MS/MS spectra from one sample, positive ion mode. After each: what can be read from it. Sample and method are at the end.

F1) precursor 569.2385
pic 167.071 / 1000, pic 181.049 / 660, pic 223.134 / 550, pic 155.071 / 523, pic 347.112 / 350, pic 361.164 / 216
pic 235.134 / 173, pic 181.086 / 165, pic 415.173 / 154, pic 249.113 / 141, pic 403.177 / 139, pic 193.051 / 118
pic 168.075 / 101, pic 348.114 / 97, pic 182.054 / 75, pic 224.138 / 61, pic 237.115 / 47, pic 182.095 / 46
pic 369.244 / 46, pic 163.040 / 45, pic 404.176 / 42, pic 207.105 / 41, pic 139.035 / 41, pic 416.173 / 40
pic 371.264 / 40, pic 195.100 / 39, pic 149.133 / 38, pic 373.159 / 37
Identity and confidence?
Ion C31H37O10+, likely [M+H]+ of C31H36O10; structure open. Likely class: Organooxygen compounds. Confidence 0.97. RT = 408 s.
Assigned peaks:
181.049 = C9H9O4+
181.086 = C10H13O3+
193.051 = C10H9O4+
223.134 = C13H19O3+
235.134 = C14H19O3+
249.113 = C14H17O4+
347.112 = C18H19O7+
361.164 = C20H25O6+
369.244 = C24H33O3+ (loss of C7H4O7)
403.177 = C22H27O7+ (loss of C9H10O3)

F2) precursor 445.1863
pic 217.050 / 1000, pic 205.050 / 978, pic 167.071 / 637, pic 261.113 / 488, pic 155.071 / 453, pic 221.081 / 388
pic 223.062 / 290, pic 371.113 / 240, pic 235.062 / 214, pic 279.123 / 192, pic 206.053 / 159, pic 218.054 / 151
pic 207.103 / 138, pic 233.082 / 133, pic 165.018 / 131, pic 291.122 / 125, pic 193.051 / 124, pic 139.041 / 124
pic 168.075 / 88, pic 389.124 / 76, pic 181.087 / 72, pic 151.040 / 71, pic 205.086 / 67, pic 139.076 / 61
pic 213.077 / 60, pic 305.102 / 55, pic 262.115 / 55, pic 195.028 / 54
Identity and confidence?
Ion C24H29O8+, likely [M+H]+ of C24H28O8; structure open. Confidence 0.97. RT = 448 s.
Assigned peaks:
139.076 = C8H11O2+
151.040 = C8H7O3+
165.018 = C8H5O4+
181.087 = C10H13O3+
193.051 = C10H9O4+
205.050 = C11H9O4+
205.086 = C12H13O3+
207.103 = C12H15O3+
213.077 = C10H13O5+
217.050 = C12H9O4+
221.081 = C12H13O4+
233.082 = C13H13O4+
235.062 = C12H11O5+
261.113 = C15H17O4+ (loss of C9H12O4)
279.123 = C15H19O5+ (loss of C9H10O3)
291.122 = C16H19O5+ (loss of C8H10O3)
305.102 = C16H17O6+ (loss of C8H12O2)
371.113 = C20H19O7+ (loss of C4H10O)
389.124 = C20H21O8+ (loss of C4H8)

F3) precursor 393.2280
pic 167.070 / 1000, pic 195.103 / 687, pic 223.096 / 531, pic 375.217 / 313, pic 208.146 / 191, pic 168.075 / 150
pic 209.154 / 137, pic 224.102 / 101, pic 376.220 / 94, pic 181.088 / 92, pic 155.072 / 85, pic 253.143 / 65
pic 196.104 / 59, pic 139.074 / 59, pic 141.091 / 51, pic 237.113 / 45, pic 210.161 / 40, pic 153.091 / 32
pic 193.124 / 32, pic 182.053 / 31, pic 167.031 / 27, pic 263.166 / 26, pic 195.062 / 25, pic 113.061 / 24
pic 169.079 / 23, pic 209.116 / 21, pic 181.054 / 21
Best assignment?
Ion C22H33O6+, likely [M+H]+ of C22H32O6; structure open. Confidence 0.96. RT = 423 s.
Assigned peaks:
141.091 = C8H13O2+
195.103 = C11H15O3+ (loss of C11H18O3)
208.146 = C13H20O2+•
209.154 = C13H21O2+ (loss of C9H12O4)
223.096 = C12H15O4+ (loss of C10H18O2)
237.113 = C13H17O4+ (loss of C9H16O2)
253.143 = C14H21O4+ (loss of C8H12O2)
375.217 = C22H31O5+ (loss of H2O)

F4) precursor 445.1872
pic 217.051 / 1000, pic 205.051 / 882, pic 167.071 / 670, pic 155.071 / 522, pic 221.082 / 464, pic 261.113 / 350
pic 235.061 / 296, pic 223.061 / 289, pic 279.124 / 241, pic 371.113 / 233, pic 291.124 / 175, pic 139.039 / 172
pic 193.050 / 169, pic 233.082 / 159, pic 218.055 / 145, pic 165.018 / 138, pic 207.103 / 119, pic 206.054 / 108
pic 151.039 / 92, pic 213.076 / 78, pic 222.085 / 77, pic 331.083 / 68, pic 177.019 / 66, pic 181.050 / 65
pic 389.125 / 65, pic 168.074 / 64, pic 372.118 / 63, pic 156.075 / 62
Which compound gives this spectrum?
Ion C24H29O8+, likely [M+H]+ of C24H28O8; structure open. Confidence 0.97. RT = 449 s.
Assigned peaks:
139.039 = C7H7O3+
151.039 = C8H7O3+
165.018 = C8H5O4+
177.019 = C9H5O4+
181.050 = C9H9O4+
193.050 = C10H9O4+
205.051 = C11H9O4+
207.103 = C12H15O3+
213.076 = C10H13O5+
217.051 = C12H9O4+
221.082 = C12H13O4+
223.061 = C11H11O5+
233.082 = C13H13O4+
235.061 = C12H11O5+
261.113 = C15H17O4+ (loss of C9H12O4)
279.124 = C15H19O5+ (loss of C9H10O3)
291.124 = C16H19O5+ (loss of C8H10O3)
331.083 = C17H15O7+ (loss of C7H14O)
371.113 = C20H19O7+ (loss of C4H10O)
389.125 = C20H21O8+ (loss of C4H8)

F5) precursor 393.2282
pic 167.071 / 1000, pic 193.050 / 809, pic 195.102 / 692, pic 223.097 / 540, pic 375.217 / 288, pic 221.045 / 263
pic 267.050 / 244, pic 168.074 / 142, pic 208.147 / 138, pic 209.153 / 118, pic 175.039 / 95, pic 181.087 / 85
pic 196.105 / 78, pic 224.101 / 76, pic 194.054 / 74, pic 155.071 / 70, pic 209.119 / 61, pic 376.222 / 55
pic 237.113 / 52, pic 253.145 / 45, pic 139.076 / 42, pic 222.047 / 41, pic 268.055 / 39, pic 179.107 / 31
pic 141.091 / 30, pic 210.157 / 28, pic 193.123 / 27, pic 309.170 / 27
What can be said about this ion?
Ion C22H33O6+, likely [M+H]+ of C22H32O6; structure open. Confidence 0.95. RT = 399 s.
Assigned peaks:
139.076 = C8H11O2+
175.039 = C10H7O3+
181.087 = C10H13O3+
193.050 = C10H9O4+
195.102 = C11H15O3+ (loss of C11H18O3)
208.147 = C13H20O2+•
221.045 = C11H9O5+ (loss of C11H24O)
223.097 = C12H15O4+ (loss of C10H18O2)
237.113 = C13H17O4+ (loss of C9H16O2)
253.145 = C14H21O4+ (loss of C8H12O2)
375.217 = C22H31O5+ (loss of H2O)

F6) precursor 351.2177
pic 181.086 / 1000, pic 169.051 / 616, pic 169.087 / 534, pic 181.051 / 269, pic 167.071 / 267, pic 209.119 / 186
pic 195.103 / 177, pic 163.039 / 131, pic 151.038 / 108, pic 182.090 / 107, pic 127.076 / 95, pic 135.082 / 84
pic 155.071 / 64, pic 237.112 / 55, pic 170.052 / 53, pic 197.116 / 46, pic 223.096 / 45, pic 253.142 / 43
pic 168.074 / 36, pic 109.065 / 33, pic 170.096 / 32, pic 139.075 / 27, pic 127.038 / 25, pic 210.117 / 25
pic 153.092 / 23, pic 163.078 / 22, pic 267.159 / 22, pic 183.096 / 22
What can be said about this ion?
Ion C20H31O5+, likely [M+H]+ of C20H30O5; structure open. Confidence 0.90. RT = 401 s.
Assigned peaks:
127.076 = C7H11O2+
163.039 = C9H7O3+ (loss of C11H24O2)
169.051 = C8H9O4+ (loss of C12H22O)
169.087 = C9H13O3+ (loss of C11H18O2)
181.051 = C9H9O4+ (loss of C11H22O)
181.086 = C10H13O3+ (loss of C10H18O2)
195.103 = C11H15O3+ (loss of C9H16O2)
223.096 = C12H15O4+ (loss of C8H16O)
237.112 = C13H17O4+ (loss of C7H14O)
253.142 = C14H21O4+ (loss of C6H10O)

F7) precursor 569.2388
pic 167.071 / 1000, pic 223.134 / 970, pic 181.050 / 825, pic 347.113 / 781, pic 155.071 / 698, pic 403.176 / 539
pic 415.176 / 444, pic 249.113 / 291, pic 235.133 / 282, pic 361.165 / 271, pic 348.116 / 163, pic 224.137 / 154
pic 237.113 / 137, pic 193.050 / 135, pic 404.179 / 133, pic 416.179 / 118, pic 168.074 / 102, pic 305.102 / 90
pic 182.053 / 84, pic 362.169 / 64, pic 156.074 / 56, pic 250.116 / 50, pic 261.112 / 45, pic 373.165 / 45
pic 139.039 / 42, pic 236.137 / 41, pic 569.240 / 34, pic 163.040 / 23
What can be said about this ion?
Ion C31H37O10+, likely [M+H]+ of C31H36O10; structure open. Likely class: Organooxygen compounds. Confidence 0.98. RT = 425 s.
Assigned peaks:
139.039 = C7H7O3+
181.050 = C9H9O4+
193.050 = C10H9O4+
223.134 = C13H19O3+
235.133 = C14H19O3+
237.113 = C13H17O4+
249.113 = C14H17O4+
261.112 = C15H17O4+
305.102 = C16H17O6+
347.113 = C18H19O7+
361.165 = C20H25O6+
373.165 = C21H25O6+ (loss of C10H12O4)
403.176 = C22H27O7+ (loss of C9H10O3)
415.176 = C23H27O7+ (loss of C8H10O3)
569.240 = C31H37O10+ (precursor)

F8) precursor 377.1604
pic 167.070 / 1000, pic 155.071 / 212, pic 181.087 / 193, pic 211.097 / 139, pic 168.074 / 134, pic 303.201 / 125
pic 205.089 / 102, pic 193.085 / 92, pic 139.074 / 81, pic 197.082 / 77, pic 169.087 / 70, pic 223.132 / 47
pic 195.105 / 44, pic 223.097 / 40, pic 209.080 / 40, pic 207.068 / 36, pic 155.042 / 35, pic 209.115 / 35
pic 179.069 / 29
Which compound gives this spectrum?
Ion C20H25O7+, likely [M+H]+ of C20H24O7; structure open. Confidence 0.94. RT = 452 s.
Assigned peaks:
169.087 = C9H13O3+
181.087 = C10H13O3+ (loss of C10H12O4)
193.085 = C11H13O3+ (loss of C9H12O4)
197.082 = C10H13O4+ (loss of C10H12O3)
211.097 = C11H15O4+ (loss of C9H10O3)
223.097 = C12H15O4+ (loss of C8H10O3)

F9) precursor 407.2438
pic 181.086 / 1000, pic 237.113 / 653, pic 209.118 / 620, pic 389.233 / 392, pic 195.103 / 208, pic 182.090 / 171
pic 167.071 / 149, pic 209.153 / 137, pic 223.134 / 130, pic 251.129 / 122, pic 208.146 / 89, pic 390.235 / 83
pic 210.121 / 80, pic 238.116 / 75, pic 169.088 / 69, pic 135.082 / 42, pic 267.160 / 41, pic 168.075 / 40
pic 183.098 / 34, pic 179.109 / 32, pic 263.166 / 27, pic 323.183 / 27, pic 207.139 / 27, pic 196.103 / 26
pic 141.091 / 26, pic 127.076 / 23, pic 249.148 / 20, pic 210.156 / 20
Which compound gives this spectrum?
Ion C23H35O6+, likely [M+H]+ of C23H34O6; structure open. Confidence 0.97. RT = 404 s.
Assigned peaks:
135.082 = C9H11O+
181.086 = C10H13O3+
195.103 = C11H15O3+
209.118 = C12H17O3+ (loss of C11H18O3)
209.153 = C13H21O2+ (loss of C10H14O4)
223.134 = C13H19O3+ (loss of C10H16O3)
237.113 = C13H17O4+ (loss of C10H18O2)
251.129 = C14H19O4+ (loss of C9H16O2)
267.160 = C15H23O4+ (loss of C8H12O2)
389.233 = C23H33O5+ (loss of H2O)

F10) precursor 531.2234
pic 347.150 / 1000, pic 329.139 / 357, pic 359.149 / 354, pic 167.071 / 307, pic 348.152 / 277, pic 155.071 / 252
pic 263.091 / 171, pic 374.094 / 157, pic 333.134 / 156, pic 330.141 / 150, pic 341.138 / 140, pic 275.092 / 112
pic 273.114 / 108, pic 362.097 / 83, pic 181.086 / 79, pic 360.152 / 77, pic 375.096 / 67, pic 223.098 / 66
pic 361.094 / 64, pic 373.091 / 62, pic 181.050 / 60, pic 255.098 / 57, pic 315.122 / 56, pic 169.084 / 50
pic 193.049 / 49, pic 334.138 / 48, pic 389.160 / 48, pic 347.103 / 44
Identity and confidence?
Composition C28H35O10+; not identified further. Confidence 0.96. RT = 427 s.
Assigned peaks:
181.050 = C9H9O4+
181.086 = C10H13O3+
193.049 = C10H9O4+
263.091 = C14H15O5+
273.114 = C16H17O4+
275.092 = C15H15O5+
315.122 = C18H19O5+
329.139 = C19H21O5+
333.134 = C18H21O6+ (loss of C10H14O4)
341.138 = C20H21O5+ (loss of C8H14O5)
347.150 = C19H23O6+ (loss of C9H12O4)
359.149 = C20H23O6+ (loss of C8H12O4)
361.094 = C18H17O8+ (loss of C10H18O2)
373.091 = C19H17O8+ (loss of C9H18O2)
389.160 = C21H25O7+ (loss of C7H10O3)

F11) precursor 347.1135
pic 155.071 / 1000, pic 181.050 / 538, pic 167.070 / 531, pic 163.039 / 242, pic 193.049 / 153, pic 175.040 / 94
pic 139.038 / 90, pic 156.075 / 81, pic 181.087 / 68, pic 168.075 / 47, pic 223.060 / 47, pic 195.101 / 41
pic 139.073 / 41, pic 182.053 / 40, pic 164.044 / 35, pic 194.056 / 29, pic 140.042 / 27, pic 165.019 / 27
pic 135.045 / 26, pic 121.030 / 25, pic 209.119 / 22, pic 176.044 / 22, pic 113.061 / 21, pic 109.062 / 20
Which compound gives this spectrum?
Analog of Arzanol (CCc1oc(=O)c(Cc2c(O)c(CC=C(C)C)c(O)c(C(C)=O)c2O)c(O)c1C); mass difference -56.0626, -C4H8. So [M+H]+ of C18H18O7. The scaffold is a hypothesis. Co-elutes with F7, which gives this ion as a fragment: possibly formed in the source. RT = 422 s.
Assigned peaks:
163.039 = C9H7O3+ (loss of C9H12O4)
175.040 = C10H7O3+ (loss of C8H12O4)
181.050 = C9H9O4+ (loss of C9H10O3)
193.049 = C10H9O4+ (loss of C8H10O3)

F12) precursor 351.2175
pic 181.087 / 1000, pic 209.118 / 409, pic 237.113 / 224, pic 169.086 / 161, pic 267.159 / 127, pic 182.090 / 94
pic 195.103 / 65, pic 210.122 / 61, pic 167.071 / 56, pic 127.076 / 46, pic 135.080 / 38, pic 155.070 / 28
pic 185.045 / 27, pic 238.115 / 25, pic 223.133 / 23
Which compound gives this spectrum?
Ion C20H31O5+, likely [M+H]+ of C20H30O5; structure open. Confidence 0.95. RT = 394 s.
Assigned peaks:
127.076 = C7H11O2+
169.086 = C9H13O3+ (loss of C11H18O2)
181.087 = C10H13O3+ (loss of C10H18O2)
195.103 = C11H15O3+ (loss of C9H16O2)
209.118 = C12H17O3+ (loss of C8H14O2)
237.113 = C13H17O4+ (loss of C7H14O)
267.159 = C15H23O4+ (loss of C5H8O)

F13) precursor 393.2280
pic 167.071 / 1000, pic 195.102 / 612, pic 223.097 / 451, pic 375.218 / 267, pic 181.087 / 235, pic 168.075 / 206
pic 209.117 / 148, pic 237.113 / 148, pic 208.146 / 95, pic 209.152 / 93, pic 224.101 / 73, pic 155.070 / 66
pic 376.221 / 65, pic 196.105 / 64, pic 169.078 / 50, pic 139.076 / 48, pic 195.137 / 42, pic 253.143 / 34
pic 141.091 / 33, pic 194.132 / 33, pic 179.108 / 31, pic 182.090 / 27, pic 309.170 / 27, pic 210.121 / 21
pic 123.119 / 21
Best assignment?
Ion C22H33O6+, likely [M+H]+ of C22H32O6; structure open. Confidence 0.96. RT = 392 s.
Assigned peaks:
139.076 = C8H11O2+
181.087 = C10H13O3+
195.102 = C11H15O3+ (loss of C11H18O3)
209.117 = C12H17O3+ (loss of C10H16O3)
223.097 = C12H15O4+ (loss of C10H18O2)
237.113 = C13H17O4+ (loss of C9H16O2)
375.218 = C22H31O5+ (loss of H2O)

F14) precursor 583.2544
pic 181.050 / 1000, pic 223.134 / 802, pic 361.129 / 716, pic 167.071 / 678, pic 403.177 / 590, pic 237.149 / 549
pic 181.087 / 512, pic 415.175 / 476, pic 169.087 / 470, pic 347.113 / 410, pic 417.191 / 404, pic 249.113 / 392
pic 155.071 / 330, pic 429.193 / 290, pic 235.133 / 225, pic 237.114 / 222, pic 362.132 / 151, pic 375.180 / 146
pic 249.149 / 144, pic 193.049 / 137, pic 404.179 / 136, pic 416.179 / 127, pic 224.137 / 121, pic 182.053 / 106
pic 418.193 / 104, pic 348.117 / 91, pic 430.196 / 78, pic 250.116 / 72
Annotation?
Ion C32H39O10+, likely [M+H]+ of C32H38O10; structure open. Confidence 0.93. RT = 441 s.
Assigned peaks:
169.087 = C9H13O3+
181.050 = C9H9O4+
181.087 = C10H13O3+
193.049 = C10H9O4+
223.134 = C13H19O3+
235.133 = C14H19O3+
237.114 = C13H17O4+
237.149 = C14H21O3+
249.113 = C14H17O4+
249.149 = C15H21O3+
347.113 = C18H19O7+
361.129 = C19H21O7+
375.180 = C21H27O6+
403.177 = C22H27O7+ (loss of C10H12O3)
415.175 = C23H27O7+ (loss of C9H12O3)
417.191 = C23H29O7+ (loss of C9H10O3)
429.193 = C24H29O7+ (loss of C8H10O3)

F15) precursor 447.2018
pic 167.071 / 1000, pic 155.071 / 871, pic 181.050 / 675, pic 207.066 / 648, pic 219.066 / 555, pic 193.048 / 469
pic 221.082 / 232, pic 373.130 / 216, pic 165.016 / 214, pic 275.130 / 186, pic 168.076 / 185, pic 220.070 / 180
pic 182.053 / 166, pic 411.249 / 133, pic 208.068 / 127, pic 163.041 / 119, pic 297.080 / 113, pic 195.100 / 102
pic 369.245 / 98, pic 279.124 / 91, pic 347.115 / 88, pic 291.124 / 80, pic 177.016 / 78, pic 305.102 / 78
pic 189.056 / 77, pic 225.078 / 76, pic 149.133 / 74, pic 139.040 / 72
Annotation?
Ion C24H31O8+, likely [M+H]+ of C24H30O8; structure open. Likely class: Organooxygen compounds. Confidence 0.94. RT = 418 s.
Assigned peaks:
139.040 = C7H7O3+
149.133 = C11H17+
181.050 = C9H9O4+
189.056 = C11H9O3+
207.066 = C11H11O4+
219.066 = C12H11O4+
221.082 = C12H13O4+
275.130 = C16H19O4+ (loss of C8H12O4)
279.124 = C15H19O5+ (loss of C9H12O3)
291.124 = C16H19O5+ (loss of C8H12O3)
305.102 = C16H17O6+ (loss of C8H14O2)
347.115 = C18H19O7+ (loss of C6H12O)
373.130 = C20H21O7+ (loss of C4H10O)

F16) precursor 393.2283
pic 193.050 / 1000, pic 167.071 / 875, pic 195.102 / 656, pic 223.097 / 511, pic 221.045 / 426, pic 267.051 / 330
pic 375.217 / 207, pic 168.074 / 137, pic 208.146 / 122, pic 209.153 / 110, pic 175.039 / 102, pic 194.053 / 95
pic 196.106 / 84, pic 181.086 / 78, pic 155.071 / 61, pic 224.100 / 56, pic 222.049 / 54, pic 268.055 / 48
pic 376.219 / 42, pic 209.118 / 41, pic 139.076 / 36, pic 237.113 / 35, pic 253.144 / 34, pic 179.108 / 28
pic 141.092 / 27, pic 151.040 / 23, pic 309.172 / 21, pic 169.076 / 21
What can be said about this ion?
Composition C22H33O6+; not identified further. Confidence 0.98. RT = 397 s.
Assigned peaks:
175.039 = C10H7O3+
181.086 = C10H13O3+
193.050 = C10H9O4+
195.102 = C11H15O3+ (loss of C11H18O3)
208.146 = C13H20O2+•
209.118 = C12H17O3+ (loss of C10H16O3)
209.153 = C13H21O2+ (loss of C9H12O4)
221.045 = C11H9O5+ (loss of C11H24O)
223.097 = C12H15O4+ (loss of C10H18O2)
375.217 = C22H31O5+ (loss of H2O)

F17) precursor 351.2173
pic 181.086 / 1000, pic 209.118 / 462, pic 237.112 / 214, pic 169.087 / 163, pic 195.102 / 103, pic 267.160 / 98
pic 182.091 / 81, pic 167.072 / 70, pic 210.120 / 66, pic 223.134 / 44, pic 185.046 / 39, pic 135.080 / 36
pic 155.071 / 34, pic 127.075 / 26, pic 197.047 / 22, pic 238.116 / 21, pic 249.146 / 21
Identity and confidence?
Ion C20H31O5+, likely [M+H]+ of C20H30O5; structure open. Confidence 0.94. RT = 396 s.
Assigned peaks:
169.087 = C9H13O3+ (loss of C11H18O2)
181.086 = C10H13O3+ (loss of C10H18O2)
195.102 = C11H15O3+ (loss of C9H16O2)
209.118 = C12H17O3+ (loss of C8H14O2)
223.134 = C13H19O3+ (loss of C7H12O2)
237.112 = C13H17O4+ (loss of C7H14O)
267.160 = C15H23O4+ (loss of C5H8O)

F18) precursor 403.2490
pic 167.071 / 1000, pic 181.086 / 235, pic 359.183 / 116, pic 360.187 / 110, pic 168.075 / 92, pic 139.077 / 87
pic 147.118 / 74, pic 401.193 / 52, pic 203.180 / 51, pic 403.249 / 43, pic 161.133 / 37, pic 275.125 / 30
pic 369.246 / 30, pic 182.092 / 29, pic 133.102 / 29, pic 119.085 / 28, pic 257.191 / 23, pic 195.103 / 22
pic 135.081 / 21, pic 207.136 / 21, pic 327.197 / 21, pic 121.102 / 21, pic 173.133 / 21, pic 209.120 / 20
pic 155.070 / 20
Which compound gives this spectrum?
Composition C24H35O5+; not identified further. Confidence 0.97. RT = 393 s.
Assigned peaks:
147.118 = C11H15+
181.086 = C10H13O3+
203.180 = C15H23+
403.249 = C24H35O5+ (precursor)

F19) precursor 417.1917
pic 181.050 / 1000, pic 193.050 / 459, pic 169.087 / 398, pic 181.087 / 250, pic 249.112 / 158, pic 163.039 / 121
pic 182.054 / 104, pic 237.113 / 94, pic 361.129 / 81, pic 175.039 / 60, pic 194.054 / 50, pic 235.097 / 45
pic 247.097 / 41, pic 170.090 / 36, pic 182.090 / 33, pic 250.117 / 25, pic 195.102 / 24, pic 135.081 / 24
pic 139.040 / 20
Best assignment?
Composition C23H29O7+; not identified further. Likely class: Organooxygen compounds. Confidence 1.00. RT = 441 s.
Assigned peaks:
163.039 = C9H7O3+
169.087 = C9H13O3+
175.039 = C10H7O3+
181.050 = C9H9O4+
181.087 = C10H13O3+
193.050 = C10H9O4+
235.097 = C13H15O4+ (loss of C10H14O3)
237.113 = C13H17O4+ (loss of C10H12O3)
247.097 = C14H15O4+ (loss of C9H14O3)
249.112 = C14H17O4+ (loss of C9H12O3)
361.129 = C19H21O7+ (loss of C4H8)

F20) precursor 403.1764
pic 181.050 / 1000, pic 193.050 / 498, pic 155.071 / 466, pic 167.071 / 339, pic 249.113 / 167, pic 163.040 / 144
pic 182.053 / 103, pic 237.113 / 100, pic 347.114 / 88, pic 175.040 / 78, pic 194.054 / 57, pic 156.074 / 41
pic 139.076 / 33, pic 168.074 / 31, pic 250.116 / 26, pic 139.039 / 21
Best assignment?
Tentative: Arzanol (C22H26O7, [M+H]+), c1(O)c(CC=C(C)C)c(O)c(Cc2c(O)c(C)c(CC)oc2=O)c(O)c1C(C)=O, or a close isomer. RT = 420 s.
Assigned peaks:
181.050 = C9H9O4+
193.050 = C10H9O4+
237.113 = C13H17O4+ (loss of C9H10O3)
249.113 = C14H17O4+ (loss of C8H10O3)
347.114 = C18H19O7+ (loss of C4H8)

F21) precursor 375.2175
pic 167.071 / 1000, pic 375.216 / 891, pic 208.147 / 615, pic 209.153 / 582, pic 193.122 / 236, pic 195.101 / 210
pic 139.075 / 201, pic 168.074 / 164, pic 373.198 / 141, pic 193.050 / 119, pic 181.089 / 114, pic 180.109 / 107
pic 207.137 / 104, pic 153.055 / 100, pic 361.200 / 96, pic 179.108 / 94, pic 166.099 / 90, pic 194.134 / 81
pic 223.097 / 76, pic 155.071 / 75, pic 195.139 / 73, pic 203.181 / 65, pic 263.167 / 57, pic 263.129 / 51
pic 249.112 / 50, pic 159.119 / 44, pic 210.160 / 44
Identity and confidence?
Ion C22H31O5+, likely [M+H]+ of C22H30O5; structure open. Confidence 0.98. RT = 403 s.
Assigned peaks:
139.075 = C8H11O2+
153.055 = C8H9O3+
179.108 = C11H15O2+ (loss of C11H16O3)
193.050 = C10H9O4+ (loss of C12H22O)
193.122 = C12H17O2+ (loss of C10H14O3)
195.101 = C11H15O3+ (loss of C11H16O2)
195.139 = C12H19O2+ (loss of C10H12O3)
203.181 = C15H23+ (loss of C7H8O5)
208.147 = C13H20O2+•
209.153 = C13H21O2+ (loss of C9H10O3)
223.097 = C12H15O4+ (loss of C10H16O)
249.112 = C14H17O4+ (loss of C8H14O)
263.129 = C15H19O4+ (loss of C7H12O)
361.200 = C21H29O5+ (loss of CH2)
375.216 = C22H31O5+ (precursor)

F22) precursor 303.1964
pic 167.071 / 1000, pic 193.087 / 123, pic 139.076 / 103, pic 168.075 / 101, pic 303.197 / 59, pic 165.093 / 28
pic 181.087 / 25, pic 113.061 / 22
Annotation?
Ion formula probably C19H27O3+. Confidence 0.71. RT = 434 s.
Assigned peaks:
139.076 = C8H11O2+ (loss of C11H16O)
193.087 = C11H13O3+ (loss of C8H14)
303.197 = C19H27O3+ (precursor)

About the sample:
Source given for the study: food metagenome
MS platform: maXis
Study design: Untargeted LC-MS/MS foodomics survey of many different foods (plants, meats, fish, teas, nuts) extracted with ethanol. Each sample is a different food item, so the design is a catalogue of food types rather than an intervention.
Material: curry plant
Method: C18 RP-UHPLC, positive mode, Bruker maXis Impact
Setting: food
Extract: ethanol
Food type: Curry_plant
Dataset: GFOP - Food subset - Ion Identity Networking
Tags: GFOP, Food, FoodOmics, untargeted metabolomics
MassIVE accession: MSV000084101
